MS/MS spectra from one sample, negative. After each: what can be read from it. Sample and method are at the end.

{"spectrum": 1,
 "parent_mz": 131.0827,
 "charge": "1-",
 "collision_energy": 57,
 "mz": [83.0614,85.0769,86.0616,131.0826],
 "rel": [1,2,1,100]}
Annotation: The ion is C5H11N2O2-. RT 566 s.
Assigned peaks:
m/z 83.0614 C4H7N2- loss of CH4O2
m/z 85.0769 C4H9N2- loss of CH2O2
m/z 86.0616 C4H8NO- loss of CH3NO
m/z 131.0826 precursor

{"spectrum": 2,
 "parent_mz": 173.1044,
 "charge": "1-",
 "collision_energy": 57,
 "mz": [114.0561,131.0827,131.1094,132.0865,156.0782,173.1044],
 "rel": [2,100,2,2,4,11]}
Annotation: The ion is C6H13N4O2-. Class: Carboxylic acids and derivatives. RT 572 s.
Assigned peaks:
m/z 131.0827 C5H11N2O2- loss of CH2N2
m/z 173.1044 precursor

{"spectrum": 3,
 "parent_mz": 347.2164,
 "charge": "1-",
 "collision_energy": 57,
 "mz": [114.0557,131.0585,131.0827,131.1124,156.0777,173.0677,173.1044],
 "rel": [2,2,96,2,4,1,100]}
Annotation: The ion is C12H27N8O4-. RT 566 s.
Assigned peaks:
m/z 131.0827 C5H11N2O2-
m/z 173.1044 C6H13N4O2- loss of C6H14N4O2

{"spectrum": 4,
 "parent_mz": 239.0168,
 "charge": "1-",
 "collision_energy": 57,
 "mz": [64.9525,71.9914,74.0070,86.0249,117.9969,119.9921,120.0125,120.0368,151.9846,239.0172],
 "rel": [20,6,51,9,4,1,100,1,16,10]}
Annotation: [M-H]-, C6H12N2O4S2, NC(CSSCC(N)C(=O)O)C(=O)O, Cystine [level 2]. Belongs to Organic acids and derivatives / Carboxylic acids and derivatives. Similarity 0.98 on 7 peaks. RT 596 s.
Assigned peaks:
m/z 64.9525 HS2- loss of C6H10N2O4
m/z 71.9914 C2H2NS- loss of C4H9NO4S
m/z 74.0070 C2H4NS- loss of C4H7NO4S
m/z 86.0249 C3H4NO2- loss of C3H7NO2S2
m/z 117.9969 C3H4NO2S- loss of C3H7NO2S
m/z 120.0125 C3H6NO2S- loss of C3H5NO2S
m/z 151.9846 C3H6NO2S2- loss of C3H5NO2
m/z 239.0172 precursor

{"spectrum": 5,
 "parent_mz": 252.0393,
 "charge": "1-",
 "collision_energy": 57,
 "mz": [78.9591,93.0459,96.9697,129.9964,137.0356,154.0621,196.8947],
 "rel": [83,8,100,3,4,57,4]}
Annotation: Best ion formula, uncertain: C6H11N3O6P-. Class: Carboxylic acids and derivatives. RT 563 s.
Assigned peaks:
m/z 78.9591 O3P- loss of C6H11N3O3
m/z 93.0459 C5H5N2- loss of CH6NO6P
m/z 96.9697 H2O4P- loss of C6H9N3O2
m/z 154.0621 C6H8N3O2- loss of H3PO4

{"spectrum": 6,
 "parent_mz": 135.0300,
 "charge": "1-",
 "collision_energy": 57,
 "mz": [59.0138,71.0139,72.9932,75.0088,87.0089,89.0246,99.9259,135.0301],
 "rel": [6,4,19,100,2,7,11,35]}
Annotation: Neutral formula C4H8O5 ([M-H]-); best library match Threonic acid, SMILES C(O)C(O)C(O)C(=O)O. A positional isomer or stereoisomer could give the same spectrum. Belongs to Organic oxygen compounds > Organooxygen compounds. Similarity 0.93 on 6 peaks. RT 538 s.
Assigned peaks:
m/z 59.0138 C2H3O2- acetate or sugar cross-ring ion
m/z 71.0139 C3H3O2- loss of CH2O2 + H2O
m/z 72.9932 C2HO3- loss of C2H6O2
m/z 75.0088 C2H3O3- loss of C2H4O2
m/z 87.0089 C3H3O3- loss of CH4O2
m/z 89.0246 C3H5O3- loss of CH2O2
m/z 135.0301 precursor

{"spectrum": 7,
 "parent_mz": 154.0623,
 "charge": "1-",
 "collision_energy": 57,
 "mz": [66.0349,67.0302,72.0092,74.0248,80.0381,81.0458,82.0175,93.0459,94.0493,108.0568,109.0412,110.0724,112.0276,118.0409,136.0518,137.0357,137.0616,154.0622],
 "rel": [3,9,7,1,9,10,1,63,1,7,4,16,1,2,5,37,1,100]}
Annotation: C6H9N3O2, seen as [M-H]-. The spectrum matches histidine, NC(Cc1cnc[nH]1)C(=O)O (MSI level 2). (Organic acids and derivatives > Carboxylic acids and derivatives). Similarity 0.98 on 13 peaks. RT 568 s.
Assigned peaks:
m/z 66.0349 C4H4N- loss of C2H4N2O2
m/z 67.0302 C3H3N2- loss of C3H5NO2
m/z 72.0092 C2H2NO2- loss of C4H6N2
m/z 74.0248 C2H4NO2- glycinate
m/z 80.0381 C4H4N2-•
m/z 81.0458 C4H5N2- from *Cc1cnc[nH]1
m/z 93.0459 C5H5N2- loss of CH3NO2
m/z 108.0568 C5H6N3- loss of CH2O2
m/z 109.0412 C5H5N2O- loss of CH3NO
m/z 110.0724 C5H8N3- loss of CO2
m/z 118.0409 C6H4N3- loss of 2 H2O
m/z 136.0518 C6H6N3O- loss of H2O
m/z 137.0357 C6H5N2O2- loss of NH3
m/z 154.0622 precursor

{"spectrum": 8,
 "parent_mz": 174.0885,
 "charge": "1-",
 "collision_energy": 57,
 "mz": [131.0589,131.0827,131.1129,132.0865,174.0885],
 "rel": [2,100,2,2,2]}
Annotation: Likely formula C6H13N3O3 ([M-H]-, ion C6H12N3O3-). Class: Carboxylic acids and derivatives. RT 524 s.
Assigned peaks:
m/z 131.0827 C5H11N2O2- loss of HNCO
m/z 174.0885 precursor
Chance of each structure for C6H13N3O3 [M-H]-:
Citrulline, NC(=O)NCCCC(N)C(=O)O, p=14%
5-amino-2-(carbamoylamino)pentanoic acid, NCCCC(NC(N)=O)C(=O)O, p=3%
other, p=83%

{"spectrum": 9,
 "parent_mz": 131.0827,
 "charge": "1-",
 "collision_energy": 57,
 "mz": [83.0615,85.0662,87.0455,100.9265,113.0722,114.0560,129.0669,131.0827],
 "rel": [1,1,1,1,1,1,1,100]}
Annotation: The ion is C5H11N2O2-. Class: Carboxylic acids and derivatives. RT 524 s.
Assigned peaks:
m/z 83.0615 C4H7N2- loss of CH4O2
m/z 87.0455 C4H7O2- loss of CH4N2
m/z 113.0722 C5H9N2O- loss of H2O
m/z 114.0560 C5H8NO2- loss of NH3
m/z 131.0827 precursor

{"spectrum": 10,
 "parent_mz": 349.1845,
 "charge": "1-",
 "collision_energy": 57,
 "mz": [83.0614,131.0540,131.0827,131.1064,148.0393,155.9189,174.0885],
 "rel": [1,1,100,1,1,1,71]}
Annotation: Best ion formula, uncertain: C12H25N6O6-. Class: Carboxylic acids and derivatives. RT 529 s.
Assigned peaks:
m/z 131.0827 C5H11N2O2-
m/z 174.0885 C6H12N3O3- loss of C6H13N3O3

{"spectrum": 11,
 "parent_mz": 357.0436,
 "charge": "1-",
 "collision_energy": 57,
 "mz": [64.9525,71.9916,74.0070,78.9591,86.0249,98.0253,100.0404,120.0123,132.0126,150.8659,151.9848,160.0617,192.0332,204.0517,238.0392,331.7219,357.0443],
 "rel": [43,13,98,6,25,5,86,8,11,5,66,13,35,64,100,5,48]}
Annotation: The ion is C10H17N2O8S2-. Class: Carboxylic acids and derivatives. RT 584 s.
Assigned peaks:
m/z 64.9525 HS2-
m/z 71.9916 C2H2NS-
m/z 74.0070 C2H4NS-
m/z 86.0249 C3H4NO2-
m/z 98.0253 C4H4NO2-
m/z 100.0404 C4H6NO2-
m/z 120.0123 C3H6NO2S-
m/z 132.0126 C4H6NO2S-
m/z 160.0617 C6H10NO4- loss of C4H7NO4S2
m/z 192.0332 C6H10NO4S- loss of C4H7NO4S
m/z 238.0392 C7H12NO6S- loss of C3H5NO2S
m/z 357.0443 precursor

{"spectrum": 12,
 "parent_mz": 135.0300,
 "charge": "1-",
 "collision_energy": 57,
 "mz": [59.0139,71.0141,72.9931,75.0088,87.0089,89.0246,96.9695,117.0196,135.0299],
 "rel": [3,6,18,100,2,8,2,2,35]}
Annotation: Level 2: Threonic acid | C4H8O5 | [M-H]- | O=C(O)C(O)C(O)CO. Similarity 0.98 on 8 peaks. RT 573 s.
Assigned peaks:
m/z 59.0139 C2H3O2- acetate or sugar cross-ring ion
m/z 71.0141 C3H3O2- loss of CH2O2 + H2O
m/z 72.9931 C2HO3- loss of C2H6O2
m/z 75.0088 C2H3O3- loss of C2H4O2
m/z 87.0089 C3H3O3- loss of CH4O2
m/z 89.0246 C3H5O3- loss of CH2O2
m/z 117.0196 C4H5O4- loss of H2O
m/z 135.0299 precursor

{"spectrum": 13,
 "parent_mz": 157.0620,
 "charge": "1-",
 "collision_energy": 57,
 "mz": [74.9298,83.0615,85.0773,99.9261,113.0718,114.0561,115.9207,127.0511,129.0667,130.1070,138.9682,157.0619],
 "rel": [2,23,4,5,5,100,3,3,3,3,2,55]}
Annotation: Likely formula C6H10N2O3 ([M-H]-, ion C6H9N2O3-). Class: Carboxylic acids and derivatives. RT 525 s.
Assigned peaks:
m/z 83.0615 C4H7N2- loss of C2H2O3
m/z 113.0718 C5H9N2O- loss of CO2
m/z 114.0561 C5H8NO2- loss of HNCO
m/z 157.0619 precursor
Chance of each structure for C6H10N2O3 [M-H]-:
2-oxo-1,3-diazepane-4-carboxylic acid, O=C1NCCCC(C(=O)O)N1, p=18%
1-formamidopyrrolidine-2-carboxylic acid, O=CNN1CCCC1C(=O)O (in silico), p=9%
5-amino-2-isocyanatopentanoic acid, NCCCC(N=C=O)C(=O)O, p=6%
other, p=67%

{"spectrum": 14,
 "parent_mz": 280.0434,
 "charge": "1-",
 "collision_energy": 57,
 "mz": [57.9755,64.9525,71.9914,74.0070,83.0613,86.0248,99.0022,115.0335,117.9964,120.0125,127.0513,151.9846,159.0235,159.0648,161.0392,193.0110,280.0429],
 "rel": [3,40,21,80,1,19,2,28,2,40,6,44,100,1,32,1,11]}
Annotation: The ion is C8H14N3O4S2-. Class: Carboxylic acids and derivatives. RT 578 s.
Assigned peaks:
m/z 64.9525 HS2-
m/z 71.9914 C2H2NS-
m/z 74.0070 C2H4NS-
m/z 86.0248 C3H4NO2- loss of C5H10N2O2S2
m/z 115.0335 C4H7N2S- loss of C4H7NO4S
m/z 120.0125 C3H6NO2S- loss of C5H8N2O2S
m/z 127.0513 C5H7N2O2- loss of C3H7NO2S2
m/z 151.9846 C3H6NO2S2- loss of C5H8N2O2
m/z 159.0235 C5H7N2O2S- loss of C3H7NO2S
m/z 161.0392 C5H9N2O2S- loss of C3H5NO2S
m/z 280.0429 precursor

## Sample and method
Study organism: Eggerthella lenta
Mass spectrometer: Thermo Q Exactive HF hybrid Orbitrap
Run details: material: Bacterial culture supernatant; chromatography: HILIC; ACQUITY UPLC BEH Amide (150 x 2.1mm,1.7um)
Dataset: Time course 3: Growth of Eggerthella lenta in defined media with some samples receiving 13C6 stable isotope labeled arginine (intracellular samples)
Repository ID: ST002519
